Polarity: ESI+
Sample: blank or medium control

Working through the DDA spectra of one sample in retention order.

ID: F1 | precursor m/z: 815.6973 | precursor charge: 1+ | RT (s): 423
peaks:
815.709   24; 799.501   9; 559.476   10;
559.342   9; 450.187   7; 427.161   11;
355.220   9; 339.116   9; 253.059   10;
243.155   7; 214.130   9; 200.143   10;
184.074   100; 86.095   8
SM 42:1;O2, C47H95N2O6P, [M+H]+; sphingomyelin by its class-specific fragments. Sum composition; the individual chains are not resolved.
Peak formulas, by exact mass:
- 200.143 C14H18N+

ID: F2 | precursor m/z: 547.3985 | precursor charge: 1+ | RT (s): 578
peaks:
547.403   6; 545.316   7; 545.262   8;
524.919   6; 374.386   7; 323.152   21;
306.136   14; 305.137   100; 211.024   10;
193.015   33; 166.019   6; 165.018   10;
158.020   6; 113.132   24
Likely formula C33H54O6 ([M+H]+, ion C33H55O6+). Likely class: Benzene and substituted derivatives.
Possible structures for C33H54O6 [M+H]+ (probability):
- 0.30 Tris(2-ethylhexyl)trimellitate, CCCCC(CC)COC(=O)c1ccc(C(=O)OCC(CC)CCCC)c(C(=O)OCC(CC)CCCC)c1
- 0.30 trioctyl benzene-1,2,4-tricarboxylate, CCCCCCCCOC(=O)c1ccc(C(=O)OCCCCCCCC)c(C(=O)OCCCCCCCC)c1
- 0.04 trioctan-2-yl benzene-1,2,4-tricarboxylate, CCCCCCC(C)OC(=O)c1ccc(C(=O)OC(C)CCCCCC)c(C(=O)OC(C)CCCCCC)c1
- 0.36 none of these
Peak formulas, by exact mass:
- 547.403 precursor
- 305.137 C17H21O5+
- 211.024 C9H7O6+
- 165.018 C8H5O4+
- 113.132 C8H17+
